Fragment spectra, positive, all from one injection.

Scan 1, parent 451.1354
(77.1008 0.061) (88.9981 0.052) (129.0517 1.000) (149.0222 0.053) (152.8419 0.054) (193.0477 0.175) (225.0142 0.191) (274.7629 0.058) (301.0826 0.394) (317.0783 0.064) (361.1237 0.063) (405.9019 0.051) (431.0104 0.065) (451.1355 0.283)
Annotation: C23H24NaO8+; most likely C23H24O8 as [M+Na]+. No structure assigned. Confidence 0.92. RT 723 s.
Peaks:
  129.0517 C4H10NaO3+
  149.0222 C8H5O3+
  225.0142 C11H6NaO4+
  301.0826 C18H14NaO3+ (C5H10O5 lost)
  317.0783 C18H14NaO4+ (C5H10O4 lost)
  451.1355 precursor

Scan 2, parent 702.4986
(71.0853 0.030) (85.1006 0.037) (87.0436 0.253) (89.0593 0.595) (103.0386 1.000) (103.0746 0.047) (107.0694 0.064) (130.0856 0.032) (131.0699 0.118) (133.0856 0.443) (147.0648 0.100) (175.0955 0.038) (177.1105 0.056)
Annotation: C34H72NO13+; most likely C34H68O13 as [M+NH4]+. No structure assigned. Likely class: Carboxylic acids and derivatives. Confidence 0.99. RT 1144 s.
Peaks:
  87.0436 C4H7O2+
  89.0593 C4H9O2+
  103.0386 C4H7O3+
  103.0746 C5H11O2+
  107.0694 C4H11O3+
  131.0699 C6H11O3+
  133.0856 C6H13O3+
  147.0648 C6H11O4+

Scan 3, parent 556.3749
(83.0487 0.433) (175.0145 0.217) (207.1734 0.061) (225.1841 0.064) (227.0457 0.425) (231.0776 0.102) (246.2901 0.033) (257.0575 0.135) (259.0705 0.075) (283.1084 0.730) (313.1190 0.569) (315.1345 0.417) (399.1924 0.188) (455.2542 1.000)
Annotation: Formula only (level 4): C30H54NO6P, [M+H]+. RT 1298 s.
Peaks:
  83.0487 C5H7O+
  175.0145 C6H8O4P+
  207.1734 C14H23O+
  225.1841 C14H25O2+
  227.0457 C10H12O4P+
  231.0776 C10H16O4P+
  257.0575 C11H14O5P+
  283.1084 C14H20O4P+
  313.1190 C15H22O5P+
  315.1345 C15H24O5P+
  399.1924 C20H32O6P+ (C10H23N lost)
  455.2542 C24H40O6P+ (C6H15N lost)

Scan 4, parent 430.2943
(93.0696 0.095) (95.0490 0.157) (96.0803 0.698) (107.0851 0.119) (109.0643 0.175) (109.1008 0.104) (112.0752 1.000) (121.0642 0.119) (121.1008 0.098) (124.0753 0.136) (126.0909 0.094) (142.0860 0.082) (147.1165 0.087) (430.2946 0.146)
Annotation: Ion formula C26H40NO4+; adduct and structure open. Confidence 1.00. RT 690 s.
Peaks:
  93.0696 C7H9+
  95.0490 C6H7O+
  96.0803 C6H10N+
  107.0851 C8H11+
  109.0643 C7H9O+
  109.1008 C8H13+
  112.0752 C6H10NO+
  121.0642 C8H9O+
  121.1008 C9H13+
  124.0753 C7H10NO+
  126.0909 C7H12NO+
  142.0860 C7H12NO2+
  147.1165 C11H15+
  430.2946 precursor

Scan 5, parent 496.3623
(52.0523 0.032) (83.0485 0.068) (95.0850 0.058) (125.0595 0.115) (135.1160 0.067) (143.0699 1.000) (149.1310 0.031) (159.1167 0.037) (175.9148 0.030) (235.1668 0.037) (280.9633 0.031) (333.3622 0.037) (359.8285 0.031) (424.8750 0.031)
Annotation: C28H50NO6+; most likely C28H46O6 as [M+NH4]+. No structure assigned. Confidence 0.93. RT 1176 s.
Peaks:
  83.0485 C5H7O+
  95.0850 C7H11+
  125.0595 C7H9O2+
  135.1160 C10H15+
  143.0699 C7H11O3+

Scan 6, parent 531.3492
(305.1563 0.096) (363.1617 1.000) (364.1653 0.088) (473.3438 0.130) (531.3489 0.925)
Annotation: C26H52NaO9+; most likely C26H52O9 as [M+Na]+. No structure assigned. Confidence 0.99. RT 1151 s.
Peaks:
  305.1563 C12H26NaO7+
  363.1617 C14H28NaO9+ (C12H24 lost)
  473.3438 C24H50NaO7+ (C2H2O2 lost)
  531.3489 precursor

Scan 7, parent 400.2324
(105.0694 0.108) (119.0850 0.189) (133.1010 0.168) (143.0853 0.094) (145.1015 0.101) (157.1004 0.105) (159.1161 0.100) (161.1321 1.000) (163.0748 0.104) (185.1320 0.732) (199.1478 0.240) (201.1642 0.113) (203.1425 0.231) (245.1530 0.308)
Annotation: C20H34NO7+; most likely C20H30O7 as [M+NH4]+. No structure assigned. Confidence 0.99. RT 954 s.
Peaks:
  105.0694 C8H9+
  119.0850 C9H11+
  133.1010 C10H13+
  143.0853 C11H11+
  145.1015 C11H13+
  157.1004 C12H13+
  159.1161 C12H15+
  161.1321 C12H17+
  163.0748 C10H11O2+
  185.1320 C14H17+
  199.1478 C15H19+
  203.1425 C14H19O+ (C6H15NO6 lost)

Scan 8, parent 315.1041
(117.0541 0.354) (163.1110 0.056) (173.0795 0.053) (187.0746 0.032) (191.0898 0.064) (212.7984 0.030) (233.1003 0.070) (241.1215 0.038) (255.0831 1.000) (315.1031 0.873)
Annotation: C12H20NaO8+; most likely C12H20O8 as [M+Na]+. No structure assigned. Likely class: Glycerolipids. Confidence 0.97. RT 379 s.
Peaks:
  117.0541 C5H9O3+ (C7H11NaO5 lost)
  163.1110 C11H15O+ (CH5NaO7 lost)
  173.0795 C8H13O4+ (C4H7NaO4 lost)
  255.0831 C10H16NaO6+ (C2H4O2 lost)
  315.1031 precursor
Chance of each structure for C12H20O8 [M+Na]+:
  [3-(2,3-diacetyloxypropoxy)-2-hydroxypropyl] acetate, CC(=O)OCC(O)COCC(COC(C)=O)OC(C)=O 0.33
  CC(=O)OCC(COCC(CO)OC(C)=O)OC(C)=O 0.16
  [2-(2,3-diacetyloxypropoxy)-3-hydroxypropyl] acetate, CC(=O)OCC(CO)OCC(COC(C)=O)OC(C)=O 0.09
  [3-acetyloxy-2-(2-acetyloxy-1-methoxyethoxy)propyl] acetate, COC(COC(C)=O)OC(COC(C)=O)COC(C)=O 0.03
  not listed 0.39

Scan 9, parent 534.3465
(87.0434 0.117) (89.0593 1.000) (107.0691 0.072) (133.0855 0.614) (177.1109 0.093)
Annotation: C23H52NO12+; most likely C23H48O12 as [M+NH4]+. No structure assigned. Likely class: Organooxygen compounds. Confidence 0.99. RT 386 s.
Peaks:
  87.0434 C4H7O2+
  89.0593 C4H9O2+
  107.0691 C4H11O3+
  133.0855 C6H13O3+
  177.1109 C8H17O4+
Chance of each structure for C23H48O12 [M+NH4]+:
  CC(O)COCCOCCOCCOCCOCCOCCOCCOCCOCCOCCO 0.30
  COCCOCCOCCOCCOCCOCCOCCOCCOCCOCCOCCO 0.28
  OCCCOCCOCCOCCOCCOCCOCCOCCOCCOCCOCCO 0.12
  CC(CO)OCCOCCOCCOCCOCCOCCOCCOCCOCCOCCO (in silico) 0.03
  not listed 0.27

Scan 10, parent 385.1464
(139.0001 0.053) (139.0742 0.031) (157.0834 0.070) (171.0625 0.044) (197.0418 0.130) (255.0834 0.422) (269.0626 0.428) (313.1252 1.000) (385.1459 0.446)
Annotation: C16H26NaO9+; most likely C16H26O9 as [M+Na]+. No structure assigned. Confidence 0.98. RT 520 s.
Peaks:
  139.0001 C4H4NaO4+
  157.0834 C6H14NaO3+
  171.0625 C6H12NaO4+
  197.0418 C7H10NaO5+ (C9H16O4 lost)
  255.0834 C10H16NaO6+ (C6H10O3 lost)
  269.0626 C10H14NaO7+ (C6H12O2 lost)
  313.1252 C13H22NaO7+ (C3H4O2 lost)
  385.1459 precursor

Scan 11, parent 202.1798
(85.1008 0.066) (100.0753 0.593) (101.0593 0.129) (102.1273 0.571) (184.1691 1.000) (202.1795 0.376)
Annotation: C11H24NO2+; most likely C11H23NO2 as [M+H]+. No structure assigned. Likely class: Fatty Acyls. Confidence 0.99. RT 489 s.
Peaks:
  85.1008 C6H13+ (C5H11NO2 lost)
  100.0753 C5H10NO+ (C6H14O lost)
  101.0593 C5H9O2+ (C6H15N lost)
  102.1273 C6H16N+ (C5H8O2 lost)
  184.1691 C11H22NO+ (H2O lost)
  202.1795 precursor
Chance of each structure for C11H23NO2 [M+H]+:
  N-hexyl-5-hydroxypentanamide, CCCCCCNC(=O)CCCCO 0.30
  5-(hexylamino)pentanoic acid, CCCCCCNCCCCC(=O)O 0.04
  N-hexyl-4-hydroxypentanamide, CCCCCCNC(=O)CCC(C)O 0.04
  not listed 0.62

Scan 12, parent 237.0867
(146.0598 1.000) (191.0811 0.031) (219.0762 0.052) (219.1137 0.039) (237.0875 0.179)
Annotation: Ion formula C11H13N2O4+; adduct and structure open. Confidence 0.99. RT 64 s.
Peaks:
  146.0598 C9H8NO+ (C2H5NO3 lost)
  219.0762 C11H11N2O3+ (H2O lost)
  237.0875 precursor
Chance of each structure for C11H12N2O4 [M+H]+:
  3-(3-hydroxy-2-oxo-2,3-dihydro-1H-indol-3-yl)-alanine, NC(CC1(O)C(=O)Nc2ccccc21)C(=O)O 0.34
  O=C(O)C(Cc1c[nH]c2ccc(O)cc12)NO 0.06
  Formylkynurenine, NC(CC(=O)c1ccccc1NC=O)C(=O)O 0.04
  not listed 0.56

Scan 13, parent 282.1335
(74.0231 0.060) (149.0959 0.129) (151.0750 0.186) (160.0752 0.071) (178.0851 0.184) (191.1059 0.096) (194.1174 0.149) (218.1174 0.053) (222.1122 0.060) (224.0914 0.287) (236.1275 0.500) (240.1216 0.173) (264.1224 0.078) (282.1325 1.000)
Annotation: C14H20NO5+; most likely C14H19NO5 as [M+H]+. No structure assigned. Likely class: Carboxylic acids and derivatives. Confidence 0.93. RT 110 s.
Peaks:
  74.0231 C2H4NO2+
  149.0959 C10H13O+ (C4H7NO4 lost)
  151.0750 C9H11O2+ (C5H9NO3 lost)
  160.0752 C10H10NO+ (C4H10O4 lost)
  178.0851 C10H12NO2+ (C4H8O3 lost)
  191.1059 C12H15O2+ (C2H5NO3 lost)
  194.1174 C11H16NO2+ (C3H4O3 lost)
  218.1174 C13H16NO2+ (CH2O2 + H2O lost)
  222.1122 C12H16NO3+ (C2H4O2 lost)
  224.0914 C11H14NO4+ (C3H6O lost)
  236.1275 C13H18NO3+ (CH2O2 lost)
  240.1216 C12H18NO4+ (C2H2O lost)
  264.1224 C14H18NO4+ (H2O lost)
  282.1325 precursor
Chance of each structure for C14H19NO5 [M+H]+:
  CC(=O)C=CC=C(C)C1CNC(C(=O)O)C1CC(=O)O (in silico) 0.22
  not listed 0.78

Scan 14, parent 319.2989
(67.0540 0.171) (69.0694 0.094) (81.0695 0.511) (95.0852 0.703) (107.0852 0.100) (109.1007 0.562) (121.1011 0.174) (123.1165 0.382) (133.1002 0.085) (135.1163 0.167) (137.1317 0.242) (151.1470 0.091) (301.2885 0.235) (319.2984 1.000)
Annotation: Ion formula C22H39O+; adduct and structure open. Likely class: Fatty Acyls. Confidence 1.00. RT 1296 s.
Peaks:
  67.0540 C5H7+
  69.0694 C5H9+
  81.0695 C6H9+
  95.0852 C7H11+
  107.0852 C8H11+
  109.1007 C8H13+
  121.1011 C9H13+ (C13H26O lost)
  123.1165 C9H15+ (C13H24O lost)
  133.1002 C10H13+ (C12H26O lost)
  135.1163 C10H15+ (C12H24O lost)
  137.1317 C10H17+ (C12H22O lost)
  151.1470 C11H19+ (C11H20O lost)
  301.2885 C22H37+ (H2O lost)
  319.2984 precursor

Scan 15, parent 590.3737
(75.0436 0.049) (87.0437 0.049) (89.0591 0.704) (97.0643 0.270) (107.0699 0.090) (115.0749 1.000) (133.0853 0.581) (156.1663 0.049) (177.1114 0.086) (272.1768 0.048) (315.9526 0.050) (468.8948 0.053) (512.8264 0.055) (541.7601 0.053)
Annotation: C26H56NO13+; most likely C26H52O13 as [M+NH4]+. No structure assigned. Confidence 0.93. RT 546 s.
Peaks:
  75.0436 C3H7O2+
  87.0437 C4H7O2+
  89.0591 C4H9O2+
  97.0643 C6H9O+
  107.0699 C4H11O3+
  115.0749 C6H11O2+
  133.0853 C6H13O3+
  177.1114 C8H17O4+
Chance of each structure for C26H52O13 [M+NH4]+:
  CCCC(=O)OCCOCCOCCOCCOCCOCCOCCOCCOCCOCCOCCO 0.34
  C=COCCOCCOCCOCCOCCOCCOCCOCCOCCOCCOCCOCCO 0.09
  CC(C)C(=O)OCCOCCOCCOCCOCCOCCOCCOCCOCCOCCOCCO (in silico) 0.04
  not listed 0.53

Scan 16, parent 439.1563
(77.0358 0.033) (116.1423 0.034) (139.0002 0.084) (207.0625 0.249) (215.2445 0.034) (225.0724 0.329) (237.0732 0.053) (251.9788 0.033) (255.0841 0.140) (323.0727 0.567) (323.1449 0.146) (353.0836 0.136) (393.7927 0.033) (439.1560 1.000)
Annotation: C19H28NaO10+; most likely C19H28O10 as [M+Na]+. No structure assigned. Likely class: Carboxylic acids and derivatives. Confidence 0.98. RT 720 s.
Peaks:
  139.0002 C4H4NaO4+
  207.0625 C9H12NaO4+
  225.0724 C9H14NaO5+
  237.0732 C10H14NaO5+
  255.0841 C10H16NaO6+ (C9H12O4 lost)
  323.0727 C13H16NaO8+ (C6H12O2 lost)
  323.1449 C15H24NaO6+ (C4H4O4 lost)
  353.0836 C14H18NaO9+ (C5H10O lost)
  439.1560 precursor

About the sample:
Source given for the study: environmental samples
Acquired on: Q Exactive
Preparation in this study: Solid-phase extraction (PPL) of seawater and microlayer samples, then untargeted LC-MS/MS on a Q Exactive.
Setting: seaspray mesocosm
Extract: solid-phase extraction (PPL)
Material: sea surface microlayer
Project: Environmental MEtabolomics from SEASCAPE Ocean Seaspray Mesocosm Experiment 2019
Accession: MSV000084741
